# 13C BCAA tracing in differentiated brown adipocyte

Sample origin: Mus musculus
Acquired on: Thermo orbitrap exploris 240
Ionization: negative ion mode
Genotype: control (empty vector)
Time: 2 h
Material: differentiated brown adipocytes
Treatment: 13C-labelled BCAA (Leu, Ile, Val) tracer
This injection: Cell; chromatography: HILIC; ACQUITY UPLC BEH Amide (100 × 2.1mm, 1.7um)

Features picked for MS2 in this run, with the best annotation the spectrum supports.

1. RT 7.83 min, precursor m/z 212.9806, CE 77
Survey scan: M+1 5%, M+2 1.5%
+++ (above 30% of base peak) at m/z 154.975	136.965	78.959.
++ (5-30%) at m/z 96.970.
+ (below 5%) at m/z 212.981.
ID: Likely formula C4H7O8P ([M-H]-, ion C4H6O8P-). Likely class: Organic phosphoric acids and derivatives. Estimated probability 1.00.
Possible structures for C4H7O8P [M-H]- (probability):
  2-[carboxymethoxy(hydroxy)phosphoryl]oxyacetic acid, O=C(O)COP(=O)(O)OCC(=O)O, p=49%
  [hydroxy-(2-hydroxyacetyl)oxyphosphoryl] 2-hydroxyacetate, O=C(CO)OP(=O)(O)OC(=O)CO, p=22%
  not listed, p=29%

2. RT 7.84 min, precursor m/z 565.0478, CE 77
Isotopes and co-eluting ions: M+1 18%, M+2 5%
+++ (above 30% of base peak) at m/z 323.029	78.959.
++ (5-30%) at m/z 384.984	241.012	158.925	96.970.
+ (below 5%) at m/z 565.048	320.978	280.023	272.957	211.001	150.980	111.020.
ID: Uridine diphosphate glucose, C15H24N2O17P2, [M-H]-, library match (level 2). SMILES O=P(O)(OCC1OC(n2ccc(=O)[nH]c2=O)C(O)C1O)OP(=O)(O)OC1OC(CO)C(O)C(O)C1O Stereochemistry is not determined. Belongs to Pyrimidine nucleotides.

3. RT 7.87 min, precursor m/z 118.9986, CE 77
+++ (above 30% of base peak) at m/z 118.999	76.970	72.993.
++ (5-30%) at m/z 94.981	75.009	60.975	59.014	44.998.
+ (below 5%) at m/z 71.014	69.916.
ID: Ion formula C3H3O5-; adduct and structure open. Estimated probability 1.00.

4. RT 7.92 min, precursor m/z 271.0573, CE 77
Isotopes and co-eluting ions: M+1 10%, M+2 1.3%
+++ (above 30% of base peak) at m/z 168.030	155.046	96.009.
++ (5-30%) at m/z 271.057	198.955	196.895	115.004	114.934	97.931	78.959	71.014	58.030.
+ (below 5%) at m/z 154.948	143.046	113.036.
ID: Ion formula C10H11N2O7-; adduct and structure open. Likely class: Carboxylic acids and derivatives. Estimated probability 0.99.

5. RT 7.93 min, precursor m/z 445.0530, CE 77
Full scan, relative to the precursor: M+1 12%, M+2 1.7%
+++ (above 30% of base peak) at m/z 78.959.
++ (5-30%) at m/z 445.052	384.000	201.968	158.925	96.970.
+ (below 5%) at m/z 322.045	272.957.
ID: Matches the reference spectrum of Cdp-ethanolamine. Formula C11H20N4O11P2, ion [M-H]-, structure P(=O)(O)(OCCN)OP(=O)(O)OCC1OC(n2ccc(N)nc2=O)C(O)C1O. Compound class: Pyrimidine nucleotides.

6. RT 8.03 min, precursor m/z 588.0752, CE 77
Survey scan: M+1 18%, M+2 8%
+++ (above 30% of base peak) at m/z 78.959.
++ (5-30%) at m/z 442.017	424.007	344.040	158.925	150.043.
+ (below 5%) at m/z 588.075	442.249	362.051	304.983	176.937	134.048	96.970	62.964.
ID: GDP-L-fucose, C16H25N5O15P2, [M-H]-, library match (level 2). SMILES CC1OC(OP(=O)(O)OP(=O)(O)OCC2OC(n3cnc4c(=O)nc(N)[nH]c43)C(O)C2O)C(O)C(O)C1O No standard was run, so an isomer is possible. Belongs to Nucleosides, nucleotides, and analogues > Purine nucleotides.

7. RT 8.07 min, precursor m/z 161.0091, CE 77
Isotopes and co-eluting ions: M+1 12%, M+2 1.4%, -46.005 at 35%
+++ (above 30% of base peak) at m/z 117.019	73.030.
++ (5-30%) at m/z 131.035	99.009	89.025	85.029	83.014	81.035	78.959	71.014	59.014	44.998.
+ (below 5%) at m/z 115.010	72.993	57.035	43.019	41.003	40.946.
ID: Ion formula C5H5O6-; adduct and structure open. Estimated probability 1.00.

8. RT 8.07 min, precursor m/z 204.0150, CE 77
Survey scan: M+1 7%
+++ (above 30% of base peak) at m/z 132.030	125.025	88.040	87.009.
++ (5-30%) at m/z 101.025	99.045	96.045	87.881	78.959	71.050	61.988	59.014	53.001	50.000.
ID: The ion is best explained as C6H6NO7-.

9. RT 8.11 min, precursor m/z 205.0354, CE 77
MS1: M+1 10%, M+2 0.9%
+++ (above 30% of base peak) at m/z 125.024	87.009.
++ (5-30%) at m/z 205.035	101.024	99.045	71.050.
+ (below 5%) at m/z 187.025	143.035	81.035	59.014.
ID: Putatively 2-methylcitrate (C7H10O7, [M-H]-): CC(C(=O)O)C(O)(CC(=O)O)C(=O)O. Compound class: Organic acids and derivatives / Carboxylic acids and derivatives.

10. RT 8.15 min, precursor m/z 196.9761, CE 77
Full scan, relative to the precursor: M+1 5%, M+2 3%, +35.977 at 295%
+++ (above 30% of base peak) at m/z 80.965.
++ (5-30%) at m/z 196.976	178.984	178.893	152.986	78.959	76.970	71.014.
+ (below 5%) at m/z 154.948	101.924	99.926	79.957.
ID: Likely formula C4H6O7S ([M-H]-, ion C4H5O7S-). Estimated probability 1.00.
Possible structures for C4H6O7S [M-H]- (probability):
  Sulfosuccinic acid, O=C(O)CC(C(=O)O)S(=O)(=O)O, p=38%
  2-(sulfomethyl)propanedioic acid, O=C(O)C(CS(=O)(=O)O)C(=O)O, p=9%
  2-hydroxy-3-oxo-2-sulfobutanoic acid, CC(=O)C(O)(C(=O)O)S(=O)(=O)O, p=3%
  not listed, p=50%

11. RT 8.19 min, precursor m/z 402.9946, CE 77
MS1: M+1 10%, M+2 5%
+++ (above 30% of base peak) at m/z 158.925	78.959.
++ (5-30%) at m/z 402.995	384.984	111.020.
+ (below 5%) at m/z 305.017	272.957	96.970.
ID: [M-H]-, C9H14N2O12P2, O=c1ccn(C2OC(COP(=O)(O)OP(=O)(O)O)C(O)C2O)c(=O)[nH]1, Uridine 5'-diphosphate [level 2]. Class: Nucleosides, nucleotides, and analogues / Pyrimidine nucleotides.

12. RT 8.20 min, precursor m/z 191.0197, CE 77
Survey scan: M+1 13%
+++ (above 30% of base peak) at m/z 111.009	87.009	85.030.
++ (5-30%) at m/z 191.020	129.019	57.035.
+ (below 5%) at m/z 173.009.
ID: Level 2: Citric acid | C6H8O7 | [M-H]- | O=C(O)CC(O)(CC(=O)O)C(=O)O. Belongs to Organic acids and derivatives > Carboxylic acids and derivatives.

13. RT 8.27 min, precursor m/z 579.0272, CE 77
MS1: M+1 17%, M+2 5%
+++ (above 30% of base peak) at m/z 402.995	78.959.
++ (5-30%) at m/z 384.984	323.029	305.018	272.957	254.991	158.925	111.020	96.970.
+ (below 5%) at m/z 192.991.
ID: [M-H]-, C15H22N2O18P2, O=C(O)C1OC(OP(=O)(O)OP(=O)(O)OCC2OC(n3ccc(=O)[nH]c3=O)C(O)C2O)C(O)C(O)C1O, Uridine 5'-diphosphoglucuronic acid [level 2] Stereochemistry is not determined. (Nucleosides, nucleotides, and analogues > Pyrimidine nucleotides)

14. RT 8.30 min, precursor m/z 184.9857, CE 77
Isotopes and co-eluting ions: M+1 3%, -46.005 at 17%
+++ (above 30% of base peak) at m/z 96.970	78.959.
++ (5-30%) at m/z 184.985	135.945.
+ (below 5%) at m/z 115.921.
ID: Ion formula C3H6O7P-; adduct and structure open. Estimated probability 1.00.

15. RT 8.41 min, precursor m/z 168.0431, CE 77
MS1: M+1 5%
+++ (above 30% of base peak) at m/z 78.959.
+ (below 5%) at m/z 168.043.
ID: Likely formula C4H12NO4P ([M-H]-, ion C4H11NO4P-). Likely class: Organic phosphoric acids and derivatives. Estimated probability 1.00.
Possible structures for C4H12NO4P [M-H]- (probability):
  Demanyl phosphate, CN(C)CCOP(=O)(O)O, p=46%
  2-(ethylamino)ethyl dihydrogen phosphate, CCNCCOP(=O)(O)O, p=9%
  (2-amino-2-methylpropyl) dihydrogen phosphate, CC(C)(N)COP(=O)(O)O, p=3%
  not listed, p=42%

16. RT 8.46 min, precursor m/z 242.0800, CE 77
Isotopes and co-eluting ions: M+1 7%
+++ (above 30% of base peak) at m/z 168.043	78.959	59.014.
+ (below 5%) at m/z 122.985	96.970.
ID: Ion formula C7H17NO6P-; adduct and structure open. Estimated probability 0.95.

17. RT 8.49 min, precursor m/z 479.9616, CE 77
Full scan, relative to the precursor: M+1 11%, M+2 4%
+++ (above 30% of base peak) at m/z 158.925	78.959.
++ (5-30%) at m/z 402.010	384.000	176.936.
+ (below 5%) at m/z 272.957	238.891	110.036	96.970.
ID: Likely formula C9H14N3O14P3 ([M-H]-, ion C9H13N3O14P3-). Likely class: Pyrimidine nucleotides. Estimated probability 0.95.
Possible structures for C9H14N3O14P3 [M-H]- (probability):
  Nc1ccn(C(C=O)OC(C=O)COP(=O)(O)OP(=O)(O)OP(=O)(O)O)c(=O)n1, p=15%
  Nc1ccn(C2OC(COP(=O)(O)OP(=O)(O)OP(=O)(O)O)=C(O)C2O)c(=O)n1, p=10%
  not listed, p=75%

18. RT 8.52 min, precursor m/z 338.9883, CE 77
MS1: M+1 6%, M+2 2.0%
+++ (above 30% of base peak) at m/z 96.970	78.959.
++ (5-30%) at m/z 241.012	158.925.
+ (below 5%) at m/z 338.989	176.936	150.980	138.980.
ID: Likely formula C6H14O12P2 ([M-H]-, ion C6H13O12P2-). Likely class: Organooxygen compounds. Estimated probability 0.99.
Possible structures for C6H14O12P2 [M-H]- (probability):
  Fosfructose, O=P(O)(O)OCC1OC(O)(COP(=O)(O)O)C(O)C1O, p=30%
  1,6-di-O-phosphono-fructose, O=C(COP(=O)(O)O)C(O)C(O)C(O)COP(=O)(O)O, p=14%
  Fructose 2,6-bisphosphate, O=P(O)(O)OCC1OC(CO)(OP(=O)(O)O)C(O)C1O, p=13%
  not listed, p=43%

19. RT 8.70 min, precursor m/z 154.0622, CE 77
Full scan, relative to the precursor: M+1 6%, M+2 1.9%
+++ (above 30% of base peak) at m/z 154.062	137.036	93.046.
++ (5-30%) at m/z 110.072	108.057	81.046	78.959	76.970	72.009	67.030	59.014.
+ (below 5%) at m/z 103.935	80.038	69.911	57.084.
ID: Ion formula C6H8N3O2-; adduct and structure open. Likely class: Carboxylic acids and derivatives. Estimated probability 1.00.

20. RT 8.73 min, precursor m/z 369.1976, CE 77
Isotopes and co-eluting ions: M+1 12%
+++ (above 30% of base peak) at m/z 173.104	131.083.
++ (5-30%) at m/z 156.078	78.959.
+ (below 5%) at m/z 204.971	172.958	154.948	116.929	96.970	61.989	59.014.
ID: Ion formula C12H26N8NaO4-; adduct and structure open. This ion alone may not settle the call. Estimated probability 0.91.

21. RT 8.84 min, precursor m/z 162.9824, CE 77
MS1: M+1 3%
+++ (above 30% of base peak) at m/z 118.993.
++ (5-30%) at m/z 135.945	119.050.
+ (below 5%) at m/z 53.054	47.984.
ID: C3HF5O2, seen as [M-H]-; assigned to PFPrA, O=C(O)C(F)(F)C(F)(F)F. Estimated probability 0.94.
Possible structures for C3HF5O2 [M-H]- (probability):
  PFPrA, O=C(O)C(F)(F)C(F)(F)F, p=94%
  not listed, p=6%

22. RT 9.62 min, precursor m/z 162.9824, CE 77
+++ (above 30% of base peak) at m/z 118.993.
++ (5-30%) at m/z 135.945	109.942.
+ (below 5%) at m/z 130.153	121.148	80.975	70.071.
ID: C3HF5O2, seen as [M-H]-; assigned to PFPrA, O=C(O)C(F)(F)C(F)(F)F. Estimated probability 0.92.
Possible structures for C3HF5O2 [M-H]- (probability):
  PFPrA, O=C(O)C(F)(F)C(F)(F)F, p=92%
  not listed, p=8%

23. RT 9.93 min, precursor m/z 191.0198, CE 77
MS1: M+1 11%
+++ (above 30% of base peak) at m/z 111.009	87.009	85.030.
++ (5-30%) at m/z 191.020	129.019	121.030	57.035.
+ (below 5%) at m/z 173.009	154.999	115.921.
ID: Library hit: Citric acid; C6H8O7; [M-H]-; O=C(O)CC(O)(CC(=O)O)C(=O)O. Class: Organic acids and derivatives / Carboxylic acids and derivatives.

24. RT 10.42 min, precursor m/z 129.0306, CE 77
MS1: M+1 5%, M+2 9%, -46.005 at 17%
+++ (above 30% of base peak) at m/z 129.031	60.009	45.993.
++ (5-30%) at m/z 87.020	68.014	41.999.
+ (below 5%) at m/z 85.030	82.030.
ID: Ion formula C4H5N2O3-; adduct and structure open. Estimated probability 0.99.

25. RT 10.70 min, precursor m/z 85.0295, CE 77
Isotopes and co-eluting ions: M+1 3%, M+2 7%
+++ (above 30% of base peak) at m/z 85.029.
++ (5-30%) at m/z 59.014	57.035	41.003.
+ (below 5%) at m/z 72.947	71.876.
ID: Likely formula C4H6O2 ([M-H]-, ion C4H5O2-). Estimated probability 0.97.
Possible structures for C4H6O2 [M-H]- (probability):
  Methacrylic acid, C=C(C)C(=O)O, p=29%
  But-3-enoic acid, C=CCC(=O)O, p=8%
  buta-1,3-diene-2,3-diol, C=C(O)C(=C)O, p=8%
  Vinyl acetate, C=COC(C)=O, p=4%
  not listed, p=51%

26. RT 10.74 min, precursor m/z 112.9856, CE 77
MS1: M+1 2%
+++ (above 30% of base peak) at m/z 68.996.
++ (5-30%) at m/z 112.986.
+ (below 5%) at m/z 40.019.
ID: Ion formula C2F3O2-; adduct and structure open. Likely class: Carboxylic acids and derivatives. May be an in-source fragment. Estimated probability 1.00.

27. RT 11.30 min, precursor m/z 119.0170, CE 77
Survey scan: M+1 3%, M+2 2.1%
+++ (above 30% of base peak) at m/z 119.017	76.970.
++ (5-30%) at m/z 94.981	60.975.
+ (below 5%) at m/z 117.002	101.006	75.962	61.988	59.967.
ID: Best ion formula, uncertain: C4H7O2S-. Likely class: Sulfonyls. Estimated probability 0.51.

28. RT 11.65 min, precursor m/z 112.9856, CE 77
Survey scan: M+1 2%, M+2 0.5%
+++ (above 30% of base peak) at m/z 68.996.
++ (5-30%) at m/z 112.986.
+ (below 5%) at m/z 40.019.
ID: Ion formula C2F3O2-; adduct and structure open. Likely class: Carboxylic acids and derivatives. May be an in-source fragment. Estimated probability 1.00.

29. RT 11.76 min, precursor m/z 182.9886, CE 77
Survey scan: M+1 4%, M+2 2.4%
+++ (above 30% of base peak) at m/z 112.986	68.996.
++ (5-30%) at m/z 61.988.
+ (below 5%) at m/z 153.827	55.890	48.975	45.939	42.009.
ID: Ion formula C3HF6O2-; adduct and structure open. Likely class: Organooxygen compounds. Estimated probability 0.99.

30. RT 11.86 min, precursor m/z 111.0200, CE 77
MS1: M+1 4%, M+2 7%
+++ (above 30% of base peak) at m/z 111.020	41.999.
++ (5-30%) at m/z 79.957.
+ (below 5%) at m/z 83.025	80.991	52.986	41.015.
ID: Likely formula C4H4N2O2 ([M-H]-, ion C4H3N2O2-). Estimated probability 0.96.
Possible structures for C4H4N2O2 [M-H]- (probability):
  Uracil, O=c1cc[nH]c(=O)[nH]1, p=36%
  2-methylideneimidazolidine-4,5-dione, C=C1NC(=O)C(=O)N1, p=5%
  5-methylimidazole-2,4-dione, CC1=NC(=O)NC1=O, p=3%
  pyrazine-2,5-diol, Oc1cnc(O)cn1, p=3%
  not listed, p=53%

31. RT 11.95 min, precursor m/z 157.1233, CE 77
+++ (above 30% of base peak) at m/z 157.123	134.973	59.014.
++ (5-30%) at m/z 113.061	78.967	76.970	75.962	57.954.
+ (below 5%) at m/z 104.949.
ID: Likely formula C9H18O2 ([M-H]-, ion C9H17O2-). Estimated probability 0.98.
Possible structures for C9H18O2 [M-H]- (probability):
  Heptyl acetate, CCCCCCCOC(C)=O, p=35%
  not listed, p=65%
